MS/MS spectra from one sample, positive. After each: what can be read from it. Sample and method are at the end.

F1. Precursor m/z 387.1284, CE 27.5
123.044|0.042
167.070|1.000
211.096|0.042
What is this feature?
Composition C17H23O10+; not identified further. Confidence 0.98.
Assigned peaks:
211.096 C11H15O4+
167.070 C9H11O3+
123.044 C7H7O2+

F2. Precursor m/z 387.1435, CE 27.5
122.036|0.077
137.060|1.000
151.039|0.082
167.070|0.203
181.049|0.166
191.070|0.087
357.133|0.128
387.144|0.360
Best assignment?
Composition C21H23O7+; not identified further. Confidence 1.00.
Assigned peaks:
387.144 C21H23O7+ precursor
357.133 C20H21O6+ (loss of CH2O)
191.070 C11H11O3+
181.049 C9H9O4+
167.070 C9H11O3+
151.039 C8H7O3+
137.060 C8H9O2+

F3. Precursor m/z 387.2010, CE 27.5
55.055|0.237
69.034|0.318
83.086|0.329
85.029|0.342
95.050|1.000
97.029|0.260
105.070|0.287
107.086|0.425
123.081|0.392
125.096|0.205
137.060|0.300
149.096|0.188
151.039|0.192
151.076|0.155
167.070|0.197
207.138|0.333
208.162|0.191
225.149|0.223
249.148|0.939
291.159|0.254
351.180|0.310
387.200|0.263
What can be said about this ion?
Composition C19H31O8+; not identified further. Confidence 0.96.
Assigned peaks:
387.200 C19H31O8+ precursor
351.180 C19H27O6+ (loss of 2 H2O)
291.159 C17H23O4+ (loss of C2H8O4)
249.148 C15H21O3+
225.149 C13H21O3+
207.138 C13H19O2+
167.070 C9H11O3+
151.076 C9H11O2+
151.039 C8H7O3+
149.096 C10H13O+
137.060 C8H9O2+
125.096 C8H13O+
123.081 C8H11O+
107.086 C8H11+
105.070 C8H9+
97.029 C5H5O2+
95.050 C6H7O+
85.029 C4H5O2+
83.086 C6H11+
69.034 C4H5O+
55.055 C4H7+

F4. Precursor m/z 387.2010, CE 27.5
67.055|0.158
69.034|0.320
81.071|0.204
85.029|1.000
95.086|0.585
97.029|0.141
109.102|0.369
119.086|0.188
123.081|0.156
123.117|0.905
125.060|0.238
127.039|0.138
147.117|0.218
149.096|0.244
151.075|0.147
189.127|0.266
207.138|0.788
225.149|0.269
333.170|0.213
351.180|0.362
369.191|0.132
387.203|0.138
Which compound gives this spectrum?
Composition C19H31O8+; not identified further. Confidence 1.00.
Assigned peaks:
387.203 C19H31O8+ precursor
369.191 C19H29O7+ (loss of H2O)
351.180 C19H27O6+ (loss of 2 H2O)
333.170 C19H25O5+ (loss of 3 H2O)
225.149 C13H21O3+
207.138 C13H19O2+
189.127 C13H17O+
151.075 C9H11O2+
149.096 C10H13O+
147.117 C11H15+
127.039 C6H7O3+
125.060 C7H9O2+
123.117 C9H15+
123.081 C8H11O+
119.086 C9H11+
109.102 C8H13+
97.029 C5H5O2+
95.086 C7H11+
85.029 C4H5O2+
81.071 C6H9+
69.034 C4H5O+
67.055 C5H7+

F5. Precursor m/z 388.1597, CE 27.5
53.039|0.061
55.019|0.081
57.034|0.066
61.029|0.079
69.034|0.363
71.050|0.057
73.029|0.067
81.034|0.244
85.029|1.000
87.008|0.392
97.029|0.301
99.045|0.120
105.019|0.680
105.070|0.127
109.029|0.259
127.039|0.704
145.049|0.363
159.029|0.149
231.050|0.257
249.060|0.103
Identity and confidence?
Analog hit: a known compound | Cc1cc(OC2OC(COC(=O)CC(=O)O)C(O)C(O)C2O)c(C(C)C)cc1O | [M+NH4]+ | delta -44.0262 | -C2H4O. Formula C17H22O9, [M+NH4]+.
Assigned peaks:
231.050 C9H11O7+
159.029 C6H7O5+
145.049 C6H9O4+
127.039 C6H7O3+
109.029 C6H5O2+
105.070 C8H9+
105.019 C3H5O4+
99.045 C5H7O2+
97.029 C5H5O2+
87.008 C3H3O3+
85.029 C4H5O2+
81.034 C5H5O+
73.029 C3H5O2+
71.050 C4H7O+
69.034 C4H5O+
61.029 C2H5O2+
57.034 C3H5O+
55.019 C3H3O+
53.039 C4H5+

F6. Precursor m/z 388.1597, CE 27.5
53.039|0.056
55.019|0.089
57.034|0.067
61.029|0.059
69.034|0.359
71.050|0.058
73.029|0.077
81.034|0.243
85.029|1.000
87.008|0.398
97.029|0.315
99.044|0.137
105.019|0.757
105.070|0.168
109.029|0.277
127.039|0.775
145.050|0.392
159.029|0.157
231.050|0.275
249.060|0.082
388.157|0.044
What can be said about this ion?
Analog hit: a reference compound | Cc1cc(OC2OC(COC(=O)CC(=O)O)C(O)C(O)C2O)c(C(C)C)cc1O | [M+NH4]+ | delta -44.0262 | -C2H4O. Ion C17H26NO9+, neutral C17H22O9.
Assigned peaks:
388.157 C17H26NO9+ precursor
231.050 C9H11O7+
159.029 C6H7O5+
145.050 C6H9O4+
127.039 C6H7O3+
109.029 C6H5O2+
105.070 C8H9+
105.019 C3H5O4+
99.044 C5H7O2+
97.029 C5H5O2+
87.008 C3H3O3+
85.029 C4H5O2+
81.034 C5H5O+
73.029 C3H5O2+
71.050 C4H7O+
69.034 C4H5O+
61.029 C2H5O2+
57.034 C3H5O+
55.019 C3H3O+
53.039 C4H5+

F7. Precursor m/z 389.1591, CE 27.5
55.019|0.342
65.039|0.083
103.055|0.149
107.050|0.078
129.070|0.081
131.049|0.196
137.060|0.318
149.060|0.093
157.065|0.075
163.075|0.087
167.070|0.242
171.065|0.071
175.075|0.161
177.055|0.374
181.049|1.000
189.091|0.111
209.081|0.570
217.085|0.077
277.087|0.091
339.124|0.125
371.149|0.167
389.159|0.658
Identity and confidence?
Composition C21H25O7+; not identified further. Likely class: Furanoid lignans. Confidence 1.00.
Assigned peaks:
389.159 C21H25O7+ precursor
371.149 C21H23O6+ (loss of H2O)
339.124 C20H19O5+ (loss of CH6O2)
277.087 C18H13O3+
209.081 C11H13O4+
189.091 C12H13O2+
181.049 C9H9O4+
177.055 C10H9O3+
175.075 C11H11O2+
171.065 C8H11O4+
167.070 C9H11O3+
163.075 C10H11O2+
157.065 C11H9O+
149.060 C9H9O2+
137.060 C8H9O2+
131.049 C9H7O+
129.070 C10H9+
107.050 C7H7O+
103.055 C8H7+
65.039 C5H5+
55.019 C3H3O+

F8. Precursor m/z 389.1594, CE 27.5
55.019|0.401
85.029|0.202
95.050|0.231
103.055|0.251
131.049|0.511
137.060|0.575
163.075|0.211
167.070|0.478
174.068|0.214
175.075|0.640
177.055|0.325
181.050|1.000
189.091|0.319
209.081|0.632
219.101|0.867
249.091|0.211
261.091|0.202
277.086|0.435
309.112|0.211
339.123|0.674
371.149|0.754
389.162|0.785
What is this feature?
Likely formula C21H24O7 ([M+H]+, ion C21H25O7+). Likely class: Furanoid lignans. Confidence 0.74.
Assigned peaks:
389.162 C21H25O7+ precursor
371.149 C21H23O6+ (loss of H2O)
339.123 C20H19O5+ (loss of CH6O2)
309.112 C19H17O4+ (loss of C2H8O3)
277.086 C18H13O3+
261.091 C18H13O2+
219.101 C13H15O3+
209.081 C11H13O4+
189.091 C12H13O2+
181.050 C9H9O4+
177.055 C10H9O3+
175.075 C11H11O2+
174.068 C11H10O2+•
167.070 C9H11O3+
163.075 C10H11O2+
137.060 C8H9O2+
131.049 C9H7O+
103.055 C8H7+
95.050 C6H7O+
85.029 C4H5O2+
55.019 C3H3O+
Candidates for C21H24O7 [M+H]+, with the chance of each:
Medioresil, COc1cc(C2OCC3C(c4cc(OC)c(O)c(OC)c4)OCC23)ccc1O, p=0.12
COc1cc(CC2COCC2C(=O)c2cc(OC)c(O)c(OC)c2)ccc1O (in silico), p=0.11
not listed, p=0.77

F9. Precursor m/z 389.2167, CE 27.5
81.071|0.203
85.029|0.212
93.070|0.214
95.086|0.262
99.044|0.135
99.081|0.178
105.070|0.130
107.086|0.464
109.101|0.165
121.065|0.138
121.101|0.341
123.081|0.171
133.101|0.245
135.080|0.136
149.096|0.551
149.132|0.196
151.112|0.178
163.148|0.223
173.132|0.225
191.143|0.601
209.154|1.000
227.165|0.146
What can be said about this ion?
Likely formula C19H32O8 ([M+H]+, ion C19H33O8+). Likely class: Fatty Acyls. Confidence 0.98.
Assigned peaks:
227.165 C13H23O3+
209.154 C13H21O2+
191.143 C13H19O+
173.132 C13H17+
163.148 C12H19+
151.112 C10H15O+
149.132 C11H17+
149.096 C10H13O+
135.080 C9H11O+
133.101 C10H13+
123.081 C8H11O+
121.101 C9H13+
121.065 C8H9O+
109.101 C8H13+
107.086 C8H11+
105.070 C8H9+
99.081 C6H11O+
99.044 C5H7O2+
95.086 C7H11+
93.070 C7H9+
85.029 C4H5O2+
81.071 C6H9+

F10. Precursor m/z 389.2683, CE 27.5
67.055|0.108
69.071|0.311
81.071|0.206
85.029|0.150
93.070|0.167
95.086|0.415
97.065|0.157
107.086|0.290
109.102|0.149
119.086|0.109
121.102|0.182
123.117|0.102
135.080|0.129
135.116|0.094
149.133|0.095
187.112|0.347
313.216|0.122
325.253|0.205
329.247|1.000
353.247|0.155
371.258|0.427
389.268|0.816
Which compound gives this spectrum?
Composition C24H37O4+; not identified further. Confidence 0.98.
Assigned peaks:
389.268 C24H37O4+ precursor
371.258 C24H35O3+ (loss of H2O)
353.247 C24H33O2+ (loss of 2 H2O)
329.247 C22H33O2+ (loss of C2H4O2)
325.253 C23H33O+ (loss of CH2O2 + H2O)
313.216 C21H29O2+ (loss of C3H8O2)
187.112 C13H15O+
149.133 C11H17+
135.116 C10H15+
135.080 C9H11O+
123.117 C9H15+
121.102 C9H13+
119.086 C9H11+
109.102 C8H13+
107.086 C8H11+
97.065 C6H9O+
95.086 C7H11+
93.070 C7H9+
85.029 C4H5O2+
81.071 C6H9+
69.071 C5H9+
67.055 C5H7+

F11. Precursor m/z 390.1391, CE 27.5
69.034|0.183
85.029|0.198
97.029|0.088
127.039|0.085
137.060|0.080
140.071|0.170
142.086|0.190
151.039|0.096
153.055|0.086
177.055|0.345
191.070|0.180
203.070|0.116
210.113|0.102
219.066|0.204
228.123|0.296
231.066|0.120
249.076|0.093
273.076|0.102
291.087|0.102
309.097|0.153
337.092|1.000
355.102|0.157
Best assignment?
Composition C16H24NO10+; not identified further. Confidence 0.99.
Assigned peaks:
355.102 C16H19O9+ (loss of H2O + NH3)
337.092 C16H17O8+ (loss of 2 H2O + NH3)
309.097 C15H17O7+ (loss of CH7NO3)
291.087 C15H15O6+ (loss of CH9NO4)
273.076 C15H13O5+
249.076 C13H13O5+
231.066 C13H11O4+
228.123 C11H18NO4+
210.113 C11H16NO3+
203.070 C12H11O3+
191.070 C11H11O3+
177.055 C10H9O3+
153.055 C8H9O3+
151.039 C8H7O3+
137.060 C8H9O2+
127.039 C6H7O3+
97.029 C5H5O2+
85.029 C4H5O2+
69.034 C4H5O+

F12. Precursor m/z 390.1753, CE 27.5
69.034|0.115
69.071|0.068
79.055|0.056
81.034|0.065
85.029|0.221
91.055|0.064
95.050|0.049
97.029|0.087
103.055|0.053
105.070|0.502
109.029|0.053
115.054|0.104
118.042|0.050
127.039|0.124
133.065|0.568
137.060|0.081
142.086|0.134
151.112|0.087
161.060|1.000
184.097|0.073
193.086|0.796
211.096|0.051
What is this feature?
Composition C17H28NO9+; not identified further. Confidence 1.00.
Assigned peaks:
193.086 C11H13O3+
184.097 C9H14NO3+
161.060 C10H9O2+
151.112 C10H15O+
137.060 C8H9O2+
133.065 C9H9O+
127.039 C6H7O3+
115.054 C9H7+
109.029 C6H5O2+
105.070 C8H9+
103.055 C8H7+
97.029 C5H5O2+
95.050 C6H7O+
91.055 C7H7+
85.029 C4H5O2+
81.034 C5H5O+
79.055 C6H7+
69.071 C5H9+
69.034 C4H5O+

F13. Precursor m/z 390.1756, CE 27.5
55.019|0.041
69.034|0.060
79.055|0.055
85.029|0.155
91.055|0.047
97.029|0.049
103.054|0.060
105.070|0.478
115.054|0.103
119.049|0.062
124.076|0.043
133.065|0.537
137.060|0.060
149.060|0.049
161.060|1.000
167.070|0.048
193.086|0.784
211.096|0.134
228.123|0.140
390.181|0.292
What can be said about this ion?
Putatively Syringin (C17H24O9, [M+NH4]+): COc1cc(C=CCO)cc(OC)c1OC1OC(CO)C(O)C(O)C1O A positional isomer or stereoisomer could give the same spectrum. Compound class: Organic oxygen compounds / Organooxygen compounds.
Assigned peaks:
390.181 C17H28NO9+ precursor
211.096 C11H15O4+
193.086 C11H13O3+
167.070 C9H11O3+
161.060 C10H9O2+
149.060 C9H9O2+
133.065 C9H9O+
119.049 C8H7O+
115.054 C9H7+
105.070 C8H9+
103.054 C8H7+
97.029 C5H5O2+
91.055 C7H7+
85.029 C4H5O2+
79.055 C6H7+

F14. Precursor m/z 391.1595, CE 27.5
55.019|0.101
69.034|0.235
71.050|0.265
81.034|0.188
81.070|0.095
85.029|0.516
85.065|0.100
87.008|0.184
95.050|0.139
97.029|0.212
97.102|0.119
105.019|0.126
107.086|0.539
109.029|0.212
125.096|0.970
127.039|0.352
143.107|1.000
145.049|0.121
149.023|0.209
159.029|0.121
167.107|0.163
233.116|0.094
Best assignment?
Composition C17H27O10+; not identified further. Confidence 0.99.
Assigned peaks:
167.107 C10H15O2+
159.029 C6H7O5+
149.023 C8H5O3+
145.049 C6H9O4+
143.107 C8H15O2+
127.039 C6H7O3+
125.096 C8H13O+
109.029 C6H5O2+
107.086 C8H11+
105.019 C3H5O4+
97.102 C7H13+
97.029 C5H5O2+
95.050 C6H7O+
87.008 C3H3O3+
85.065 C5H9O+
85.029 C4H5O2+
81.070 C6H9+
81.034 C5H5O+
71.050 C4H7O+
69.034 C4H5O+
55.019 C3H3O+

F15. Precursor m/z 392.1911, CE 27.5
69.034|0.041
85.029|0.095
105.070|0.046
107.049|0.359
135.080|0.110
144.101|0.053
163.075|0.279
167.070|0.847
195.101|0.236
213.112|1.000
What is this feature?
Composition C17H30NO9+; not identified further. Likely class: Organooxygen compounds. Confidence 1.00.
Assigned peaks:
213.112 C11H17O4+
195.101 C11H15O3+
167.070 C9H11O3+
163.075 C10H11O2+
135.080 C9H11O+
107.049 C7H7O+
105.070 C8H9+
85.029 C4H5O2+
69.034 C4H5O+

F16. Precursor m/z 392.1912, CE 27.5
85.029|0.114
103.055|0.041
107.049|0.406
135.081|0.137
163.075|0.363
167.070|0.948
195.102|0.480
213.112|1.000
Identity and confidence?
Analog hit: Dihydroconiferin | COc1cc(CCCO)ccc1OC1OC(CO)C(O)C(O)C1O | [M+NH4]+ | delta +30.0106 | +CH2O. Likely C17H26O9, observed as [M+NH4]+. The formula is firmer than the structure.
Assigned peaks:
213.112 C11H17O4+
195.102 C11H15O3+
167.070 C9H11O3+
163.075 C10H11O2+
135.081 C9H11O+
103.055 C8H7+
85.029 C4H5O2+

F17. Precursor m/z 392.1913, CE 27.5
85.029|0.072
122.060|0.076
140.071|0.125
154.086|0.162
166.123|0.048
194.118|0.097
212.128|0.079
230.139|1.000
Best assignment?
Likely formula C17H29NO9 ([M+H]+, ion C17H30NO9+). Confidence 0.96.
Assigned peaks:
230.139 C11H20NO4+
212.128 C11H18NO3+
194.118 C11H16NO2+
166.123 C10H16NO+
154.086 C8H12NO2+
140.071 C7H10NO2+
122.060 C7H8NO+
85.029 C4H5O2+

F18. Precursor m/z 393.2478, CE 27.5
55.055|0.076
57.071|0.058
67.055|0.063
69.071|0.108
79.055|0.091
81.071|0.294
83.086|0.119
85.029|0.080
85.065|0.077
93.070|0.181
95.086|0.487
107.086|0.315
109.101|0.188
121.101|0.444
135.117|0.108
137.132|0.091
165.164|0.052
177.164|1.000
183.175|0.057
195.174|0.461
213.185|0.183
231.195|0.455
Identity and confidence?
Likely formula C19H36O8 ([M+H]+, ion C19H37O8+). Likely class: Prenol lipids. Confidence 0.98.
Assigned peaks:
231.195 C13H27O3+
213.185 C13H25O2+
195.174 C13H23O+
183.175 C12H23O+
177.164 C13H21+
165.164 C12H21+
137.132 C10H17+
135.117 C10H15+
121.101 C9H13+
109.101 C8H13+
107.086 C8H11+
95.086 C7H11+
93.070 C7H9+
85.065 C5H9O+
85.029 C4H5O2+
83.086 C6H11+
81.071 C6H9+
79.055 C6H7+
69.071 C5H9+
67.055 C5H7+
57.071 C4H9+
55.055 C4H7+

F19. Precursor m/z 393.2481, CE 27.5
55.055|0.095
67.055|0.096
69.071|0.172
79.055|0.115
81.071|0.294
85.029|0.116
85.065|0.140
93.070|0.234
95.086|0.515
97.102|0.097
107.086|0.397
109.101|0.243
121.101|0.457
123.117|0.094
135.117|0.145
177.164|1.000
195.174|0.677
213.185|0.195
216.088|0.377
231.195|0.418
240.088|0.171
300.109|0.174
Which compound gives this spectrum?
Likely formula C19H36O8 ([M+H]+, ion C19H37O8+). Likely class: Prenol lipids. Confidence 0.96.
Assigned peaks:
231.195 C13H27O3+
213.185 C13H25O2+
195.174 C13H23O+
177.164 C13H21+
135.117 C10H15+
123.117 C9H15+
121.101 C9H13+
109.101 C8H13+
107.086 C8H11+
97.102 C7H13+
95.086 C7H11+
93.070 C7H9+
85.065 C5H9O+
85.029 C4H5O2+
81.071 C6H9+
79.055 C6H7+
69.071 C5H9+
67.055 C5H7+
55.055 C4H7+

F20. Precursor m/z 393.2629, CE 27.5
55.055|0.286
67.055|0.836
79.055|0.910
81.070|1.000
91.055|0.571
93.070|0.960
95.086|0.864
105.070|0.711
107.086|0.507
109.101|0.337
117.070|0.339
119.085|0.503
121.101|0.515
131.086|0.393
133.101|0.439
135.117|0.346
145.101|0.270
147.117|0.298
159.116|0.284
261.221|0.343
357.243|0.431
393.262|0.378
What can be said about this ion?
Composition C23H37O5+; not identified further. Confidence 0.97.
Assigned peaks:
393.262 C23H37O5+ precursor
357.243 C23H33O3+ (loss of 2 H2O)
261.221 C18H29O+
159.116 C12H15+
147.117 C11H15+
145.101 C11H13+
135.117 C10H15+
133.101 C10H13+
131.086 C10H11+
121.101 C9H13+
119.085 C9H11+
117.070 C9H9+
109.101 C8H13+
107.086 C8H11+
105.070 C8H9+
95.086 C7H11+
93.070 C7H9+
91.055 C7H7+
81.070 C6H9+
79.055 C6H7+
67.055 C5H7+
55.055 C4H7+
Candidates, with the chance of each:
CCC=CCC=CCC=CCCCCCCCC(=O)OC(O)C(O)C(O)C(O)CO as [M+H-2H2O]+, p=0.06
CCCCCC=CCC=CCC=CCC=CCCCC(=O)C1(O)OC1(O)CO as [M+H]+, p=0.04
not listed, p=0.90

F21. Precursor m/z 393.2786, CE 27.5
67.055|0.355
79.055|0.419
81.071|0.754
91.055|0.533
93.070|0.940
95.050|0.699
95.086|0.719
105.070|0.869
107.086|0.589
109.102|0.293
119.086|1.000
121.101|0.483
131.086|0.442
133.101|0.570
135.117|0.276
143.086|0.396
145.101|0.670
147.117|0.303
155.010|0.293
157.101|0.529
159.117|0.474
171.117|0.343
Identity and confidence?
Composition C27H37O2+; not identified further. Likely class: Prenol lipids. Confidence 0.90.
Assigned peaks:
171.117 C13H15+
159.117 C12H15+
157.101 C12H13+
147.117 C11H15+
145.101 C11H13+
143.086 C11H11+
135.117 C10H15+
133.101 C10H13+
131.086 C10H11+
121.101 C9H13+
119.086 C9H11+
109.102 C8H13+
107.086 C8H11+
105.070 C8H9+
95.086 C7H11+
95.050 C6H7O+
93.070 C7H9+
91.055 C7H7+
81.071 C6H9+
79.055 C6H7+
67.055 C5H7+

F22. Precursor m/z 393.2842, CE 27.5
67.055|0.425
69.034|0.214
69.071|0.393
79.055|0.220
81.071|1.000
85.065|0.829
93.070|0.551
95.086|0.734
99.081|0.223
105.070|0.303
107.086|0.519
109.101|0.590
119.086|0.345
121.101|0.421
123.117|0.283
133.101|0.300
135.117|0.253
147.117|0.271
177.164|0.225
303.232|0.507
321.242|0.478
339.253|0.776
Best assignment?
Level 3: related to the [M+H]+ ion of 13,14-dihydro Prostaglandin F1-alpha, CCCCCC(O)CCC1C(O)CC(O)C1CCCCCCC(=O)O, with +H2O2 (+34.0055 Da). Ion C20H41O7+, neutral C20H40O7. Treat the relationship as a lead only.
Assigned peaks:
339.253 C20H35O4+ (loss of 3 H2O)
321.242 C20H33O3+ (loss of H8O4)
303.232 C20H31O2+ (loss of H10O5)
177.164 C13H21+
147.117 C11H15+
135.117 C10H15+
133.101 C10H13+
123.117 C9H15+
121.101 C9H13+
119.086 C9H11+
109.101 C8H13+
107.086 C8H11+
105.070 C8H9+
99.081 C6H11O+
95.086 C7H11+
93.070 C7H9+
81.071 C6H9+
79.055 C6H7+
69.071 C5H9+
67.055 C5H7+

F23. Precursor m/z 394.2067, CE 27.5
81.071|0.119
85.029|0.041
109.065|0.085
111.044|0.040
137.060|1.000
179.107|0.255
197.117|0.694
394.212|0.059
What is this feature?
Likely formula C17H28O9 ([M+NH4]+, ion C17H32NO9+). Confidence 0.95.
Assigned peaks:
394.212 C17H32NO9+ precursor
197.117 C11H17O3+
179.107 C11H15O2+
137.060 C8H9O2+
111.044 C6H7O2+
109.065 C7H9O+
85.029 C4H5O2+
81.071 C6H9+

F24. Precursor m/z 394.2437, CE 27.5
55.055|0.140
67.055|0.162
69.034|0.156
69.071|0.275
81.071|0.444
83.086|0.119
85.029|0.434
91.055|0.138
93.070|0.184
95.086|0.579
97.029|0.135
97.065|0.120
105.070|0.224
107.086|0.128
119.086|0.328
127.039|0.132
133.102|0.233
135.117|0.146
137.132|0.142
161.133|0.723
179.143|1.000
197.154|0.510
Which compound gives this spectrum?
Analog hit: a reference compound | CC(=O)CCC1=C(C)C(OC2OC(CO)C(O)C(O)C2O)C(O)CC1(C)C | [M+NH4]+ | delta -12.0000 | -C. Ion C18H36NO8+, neutral C18H32O8. The scaffold is a hypothesis.
Assigned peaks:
197.154 C12H21O2+
179.143 C12H19O+
161.133 C12H17+
137.132 C10H17+
135.117 C10H15+
133.102 C10H13+
119.086 C9H11+
107.086 C8H11+
105.070 C8H9+
97.065 C6H9O+
97.029 C5H5O2+
95.086 C7H11+
93.070 C7H9+
91.055 C7H7+
85.029 C4H5O2+
83.086 C6H11+
81.071 C6H9+
69.071 C5H9+
69.034 C4H5O+
67.055 C5H7+
55.055 C4H7+

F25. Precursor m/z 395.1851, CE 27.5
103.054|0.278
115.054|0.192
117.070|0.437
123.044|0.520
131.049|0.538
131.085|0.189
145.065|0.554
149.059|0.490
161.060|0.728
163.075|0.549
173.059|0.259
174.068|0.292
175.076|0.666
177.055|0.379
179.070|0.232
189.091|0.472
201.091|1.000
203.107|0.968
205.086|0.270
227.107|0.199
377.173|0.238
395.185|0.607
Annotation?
Composition C24H27O5+; not identified further. Confidence 1.00.
Assigned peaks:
395.185 C24H27O5+ precursor
227.107 C15H15O2+
205.086 C12H13O3+
203.107 C13H15O2+
201.091 C13H13O2+
189.091 C12H13O2+
179.070 C10H11O3+
177.055 C10H9O3+
175.076 C11H11O2+
174.068 C11H10O2+•
173.059 C11H9O2+
163.075 C10H11O2+
161.060 C10H9O2+
149.059 C9H9O2+
145.065 C10H9O+
131.085 C10H11+
131.049 C9H7O+
123.044 C7H7O2+
117.070 C9H9+
115.054 C9H7+
103.054 C8H7+

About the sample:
Organism listed for the study: Lespedeza thunbergii subsp. Formosa
MS platform: Q Exactive
Study: Reference metabolome of Lespedeza thunbergii subsp. Formosa, several tissues, redundant spectra removed
